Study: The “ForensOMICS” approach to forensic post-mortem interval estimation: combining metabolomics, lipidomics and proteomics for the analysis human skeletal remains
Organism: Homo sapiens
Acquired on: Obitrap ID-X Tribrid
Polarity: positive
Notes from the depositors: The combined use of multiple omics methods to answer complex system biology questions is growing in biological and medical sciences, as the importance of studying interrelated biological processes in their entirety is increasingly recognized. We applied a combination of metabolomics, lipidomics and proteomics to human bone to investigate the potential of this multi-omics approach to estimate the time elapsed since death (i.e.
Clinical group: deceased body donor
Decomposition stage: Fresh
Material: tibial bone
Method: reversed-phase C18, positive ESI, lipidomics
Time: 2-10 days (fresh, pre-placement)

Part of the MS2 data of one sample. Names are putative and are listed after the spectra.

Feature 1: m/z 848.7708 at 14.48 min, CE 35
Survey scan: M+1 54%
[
[95.0855,15] = C7H11+
[97.1013,9] = C7H13+
[109.1014,10] = C8H13+
[121.1013,6] = C9H13+
[133.0860,6]
[135.1169,7] = C10H15+
[177.1124,4]
[186.0586,19]
[237.2208,4] = C16H29O+
[254.7359,4]
[352.0318,4]
[445.8406,5]
[549.4888,100] = C35H65O4+
[551.5038,11] = C35H67O4+
[575.5047,75] = C37H67O4+
[577.5195,44] = C37H69O4+
[603.5383,13]
[662.9253,5]
]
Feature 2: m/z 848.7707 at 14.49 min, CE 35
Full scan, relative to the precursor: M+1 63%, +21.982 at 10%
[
[95.0854,12] = C7H11+
[97.1011,8] = C7H13+
[109.1007,5] = C8H13+
[133.0860,10]
[136.8518,8]
[153.9708,7]
[189.1764,9]
[228.8489,9]
[267.0162,10]
[284.0099,9]
[391.9504,10]
[518.7757,9]
[551.5028,52] = C35H67O4+
[577.5195,100] = C37H69O4+
[598.2277,9]
]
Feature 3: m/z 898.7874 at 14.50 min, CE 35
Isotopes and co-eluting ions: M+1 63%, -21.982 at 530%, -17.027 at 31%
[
[95.0856,7] = C7H11+
[97.8552,3]
[111.0529,3]
[136.9636,4]
[183.0671,4]
[292.9728,5]
[577.5187,9] = C37H69O4+
[599.5037,57] = C39H67O4+
[601.5201,100] = C39H69O4+
[603.5337,8] = C39H71O4+
[629.1727,5]
[749.7897,6] = C54H101+
[856.6213,5]
[871.4644,6]
]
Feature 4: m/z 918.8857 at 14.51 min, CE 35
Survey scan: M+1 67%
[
[95.0856,8] = C7H11+
[121.1017,8] = C9H13+
[135.1169,9] = C10H15+
[174.0914,9] = C11H12NO+
[275.6985,11]
[295.2264,12] = C18H31O3+
[352.3938,13] = C24H50N+
[353.8456,11]
[393.1041,11]
[403.1982,12]
[418.0093,10]
[563.5373,13]
[591.5732,46] = C39H75O3+
[601.5190,16]
[603.5390,17]
[619.6035,100] = C41H79O3+
[645.6196,36] = C43H81O3+
[839.2385,13]
]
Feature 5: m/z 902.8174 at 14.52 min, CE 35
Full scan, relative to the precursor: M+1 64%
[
[93.0698,4]
[95.0854,13] = C7H11+
[97.1011,4] = C7H13+
[107.0855,5] = C8H11+
[109.1011,8] = C8H13+
[111.1168,2]
[121.1011,7] = C9H13+
[123.1168,4]
[135.1169,9] = C10H15+
[149.1325,3]
[247.2423,3]
[265.2531,7] = C18H33O+
[339.2906,4] = C21H39O3+
[601.5197,5] = C39H69O4+
[602.5224,4]
[603.5356,100] = C39H71O4+
[603.5936,2]
[605.5488,6] = C39H73O4+
]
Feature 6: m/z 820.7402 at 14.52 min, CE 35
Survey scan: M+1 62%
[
[89.0597,71]
[93.0700,30] = C7H9+
[95.0855,80] = C7H11+
[121.1013,40] = C9H13+
[123.1171,37] = C9H15+
[133.0860,61]
[135.1168,35] = C10H15+
[177.1120,43]
[274.9606,29]
[388.9399,31]
[521.4574,77] = C33H61O4+
[523.4716,35] = C33H63O4+
[547.4722,98] = C35H63O4+
[549.4883,100] = C35H65O4+
[575.5027,51] = C37H67O4+
[575.7475,32]
[635.3853,42]
[741.5301,32]
]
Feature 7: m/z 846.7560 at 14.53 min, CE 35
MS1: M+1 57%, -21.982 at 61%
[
[95.0855,16] = C7H11+
[109.1012,8] = C8H13+
[121.1012,15] = C9H13+
[123.1171,10] = C9H15+
[201.0472,7]
[249.9528,6]
[271.9107,7]
[432.3650,7]
[547.4728,89] = C35H63O4+
[549.4894,44] = C35H65O4+
[566.6301,8]
[573.4885,40] = C37H65O4+
[575.5047,100] = C37H67O4+
[592.5107,7]
[601.5201,21] = C39H69O4+
[601.6095,7]
[603.5356,17] = C39H71O4+
[794.1431,8]
]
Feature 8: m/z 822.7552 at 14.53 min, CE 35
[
[89.0596,6]
[93.0699,5]
[95.0854,19] = C7H11+
[97.1012,7] = C7H13+
[109.1011,9] = C8H13+
[121.1011,7]
[133.0861,7]
[135.1167,3] = C10H15+
[137.1325,4] = C10H17+
[177.1126,5]
[329.1732,3]
[458.2978,4]
[523.4728,72] = C33H63O4+
[549.4885,100] = C35H65O4+
[550.4909,4]
[551.5043,23] = C35H67O4+
[577.5196,59] = C37H69O4+
[650.6584,4]
]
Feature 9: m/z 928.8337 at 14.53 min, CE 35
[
[95.0855,15] = C7H11+
[97.1012,5] = C7H13+
[109.1011,7] = C8H13+
[121.1012,8] = C9H13+
[123.1171,6] = C9H15+
[135.1170,6] = C10H15+
[150.9215,4]
[265.2547,4]
[578.5233,6]
[601.5201,45] = C39H69O4+
[603.5357,32] = C39H71O4+
[605.5516,6] = C39H73O4+
[628.5402,6]
[629.5510,100] = C41H73O4+
[631.5672,38] = C41H75O4+
[655.5622,8]
[876.9349,4]
[928.8429,6] = C59H110NO6+ (precursor)
]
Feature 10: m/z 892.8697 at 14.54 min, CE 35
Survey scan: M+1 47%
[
[97.1012,12] = C7H13+
[111.1162,12] = C8H15+
[144.9675,12]
[155.8343,15]
[380.2474,19]
[419.8406,18]
[422.2160,20]
[473.4089,18]
[480.0650,19]
[491.2638,18]
[563.5419,40] = C37H71O3+
[565.5579,45] = C37H73O3+
[591.5725,77] = C39H75O3+
[593.5874,100] = C39H77O3+
[597.8910,17]
[605.5482,29]
[619.6038,98] = C41H79O3+
[773.7179,16]
]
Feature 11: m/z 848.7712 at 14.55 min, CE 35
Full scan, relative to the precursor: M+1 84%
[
[89.0597,4]
[95.0855,10] = C7H11+
[97.1011,4]
[186.0582,10]
[313.3588,3]
[369.9085,3]
[438.9280,4]
[448.2286,4]
[459.6990,4]
[548.4781,4]
[548.9028,5]
[549.4891,100] = C35H65O4+
[551.5023,13] = C35H67O4+
[562.6320,4]
[575.5051,77] = C37H67O4+
[576.5072,4]
[577.5196,56] = C37H69O4+
[603.5359,16] = C39H71O4+
]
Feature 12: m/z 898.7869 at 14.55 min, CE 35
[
[93.0700,13] = C7H9+
[94.9828,7]
[95.0854,36] = C7H11+
[103.9538,8]
[104.8496,9]
[107.0855,10] = C8H11+
[109.1012,24] = C8H13+
[121.1013,15] = C9H13+
[135.1175,11] = C10H15+
[148.9485,12]
[200.9367,17]
[281.7767,14]
[494.4881,17]
[577.5181,16] = C37H69O4+
[592.8823,15]
[599.5046,67] = C39H67O4+
[601.5200,100] = C39H69O4+
]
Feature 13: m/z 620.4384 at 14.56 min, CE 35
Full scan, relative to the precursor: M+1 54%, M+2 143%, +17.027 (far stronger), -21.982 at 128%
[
[89.0598,58] = C4H9O2+
[102.8930,27]
[133.0860,84]
[142.1331,26]
[177.1122,46] = C8H17O4+
[227.2009,70] = C14H27O2+
[233.1893,41] = C16H25O+
[277.2165,60] = C18H29O2+
[280.2619,29]
[379.4069,31]
[430.8786,26]
[460.4348,27] = C27H58NO4+
[491.2859,30] = C24H43O10+
[603.4124,73] = C32H59O10+
[620.4402,100] = C32H62NO10+ (precursor)
]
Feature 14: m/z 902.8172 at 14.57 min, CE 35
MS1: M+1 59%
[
[93.0701,1]
[95.0858,5] = C7H11+
[97.1014,2]
[107.0858,1]
[109.1015,3]
[111.1171,1]
[121.1015,4]
[123.1172,1]
[135.1172,4] = C10H15+
[149.1329,2]
[247.2428,2]
[265.2535,6] = C18H33O+
[339.2909,3]
[601.5215,5] = C39H69O4+
[602.5248,3]
[603.5359,100] = C39H71O4+
[604.5397,1]
[605.5496,5] = C39H73O4+
]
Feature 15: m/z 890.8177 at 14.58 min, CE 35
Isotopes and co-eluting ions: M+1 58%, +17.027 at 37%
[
[94.8795,15]
[94.9153,18]
[149.1331,28] = C11H17+
[354.4260,37]
[423.4556,35] = C29H59O+
[511.9542,33]
[591.5368,100] = C38H71O4+
[603.5369,49] = C39H71O4+
[609.0760,42]
[651.0061,37]
[840.6357,38]
]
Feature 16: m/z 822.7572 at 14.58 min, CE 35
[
[89.0597,39]
[95.0855,12] = C7H11+
[109.1012,14] = C8H13+
[133.0859,39]
[135.1177,13] = C10H15+
[154.9653,12]
[178.1145,14]
[217.2052,17]
[272.9650,14]
[523.4731,68] = C33H63O4+
[536.1013,17]
[549.4891,100] = C35H65O4+
[551.5028,29] = C35H67O4+
[577.5204,63] = C37H69O4+
]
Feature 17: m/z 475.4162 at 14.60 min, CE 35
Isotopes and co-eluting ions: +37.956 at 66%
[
[93.9856,13]
[107.0492,100] = C7H7O+
[110.8460,11]
[123.9905,15]
[149.0599,39] = C9H9O2+
[163.1122,15] = C11H15O+
[292.9492,13]
[304.2032,13]
]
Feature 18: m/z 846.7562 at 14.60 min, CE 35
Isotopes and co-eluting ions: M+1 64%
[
[95.0856,37] = C7H11+
[109.1013,32] = C8H13+
[123.1168,18] = C9H15+
[247.2442,16]
[308.8609,18]
[324.1468,17]
[352.0894,17]
[358.8593,19]
[547.4722,98] = C35H63O4+
[549.4889,85] = C35H65O4+
[573.4890,45] = C37H65O4+
[575.5058,100] = C37H67O4+
[601.5197,22] = C39H69O4+
[702.2250,16]
[782.8573,18]
[783.4906,17]
[816.5886,18]
[828.0063,22]
]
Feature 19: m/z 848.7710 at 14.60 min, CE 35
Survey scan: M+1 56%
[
[89.0598,7]
[95.0855,14] = C7H11+
[109.1013,9] = C8H13+
[121.1014,7] = C9H13+
[133.0860,9]
[135.1172,6] = C10H15+
[163.0287,5]
[186.0586,23]
[302.8972,7]
[323.9684,5]
[352.1709,5]
[377.2677,7] = C23H37O4+
[477.2583,6]
[549.4890,100] = C35H65O4+
[551.5034,15] = C35H67O4+
[575.5046,80] = C37H67O4+
[577.5198,62] = C37H69O4+
[603.5356,26] = C39H71O4+
]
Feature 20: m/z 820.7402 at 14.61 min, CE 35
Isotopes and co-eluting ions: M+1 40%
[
[89.0598,51]
[95.0856,23] = C7H11+
[133.0863,73]
[173.0870,21]
[177.1123,44]
[267.0684,32]
[272.8699,25]
[371.3320,24] = C26H43O+
[431.8736,29]
[521.4577,100] = C33H61O4+
[547.4750,45]
[549.4891,78] = C35H65O4+
[553.4061,32]
[575.5029,49] = C37H67O4+
[577.5161,34]
[620.5250,24] = C38H70NO5+
[635.3859,46]
[705.5792,30]
]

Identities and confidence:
1 (848.7708): triacylglycerol; TG 50:2; C53H98O6; [M+NH4]+. Sum composition; the individual chains are not resolved.
2 (848.7707): Tentative composition C53H102NO6+.
3 (898.7874): Likely formula C57H100O6 ([M+NH4]+, ion C57H104NO6+). Likely class: Glycerolipids.
4 (918.8857): Tentative composition C59H116NO5+.
5 (902.8174): Level 3: TG 54:3 | C57H104O6 | [M+NH4]+.
6 (820.7402): Lipid: TG 48:2 (C51H94O6, [M+NH4]+).
7 (846.7560): Level 3: TG 50:3 | C53H96O6 | [M+NH4]+.
8 (822.7552): C51H96O6, seen as [M+NH4]+: TG 48:1.
9 (928.8337): Level 3: TG 56:4 | C59H106O6 | [M+NH4]+.
10 (892.8697): Tentative composition C57H114NO5+.
11 (848.7712): Lipid: TG 50:2 (C53H98O6, [M+NH4]+).
12 (898.7869): triacylglycerol; TG 54:5; C57H100O6; [M+NH4]+. Sum composition; the individual chains are not resolved.
13 (620.4384): Ion formula C32H62NO10+; adduct and structure open.
14 (902.8172): triacylglycerol; TG 54:3; C57H104O6; [M+NH4]+.
15 (890.8177): [M+NH4]+ of TG 53:2, C56H104O6 (rule-based lipid annotation).
16 (822.7572): Likely formula C51H96O6 ([M+NH4]+, ion C51H100NO6+). Likely class: Glycerolipids.
17 (475.4162): Likely formula C31H54O3 ([M+H]+, ion C31H55O3+). Likely class: Fatty Acyls. (p = 0.92).
Candidates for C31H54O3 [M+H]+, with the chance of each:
octadecyl 3-(3-tert-butyl-4-hydroxyphenyl)propanoate, CCCCCCCCCCCCCCCCCCOC(=O)CCc1ccc(O)c(C(C)(C)C)c1, p=0.52
tetradecyl 3-(3,5-ditert-butyl-4-hydroxyphenyl)propanoate, CCCCCCCCCCCCCCOC(=O)CCc1cc(C(C)(C)C)c(O)c(C(C)(C)C)c1, p=0.04
other, p=0.44
18 (846.7562): Level 3: TG 50:3 | C53H96O6 | [M+NH4]+.
19 (848.7710): [M+NH4]+ of TG 50:2, C53H98O6 (rule-based lipid annotation).
20 (820.7402): Ion formula C51H98NO6+; adduct and structure open.
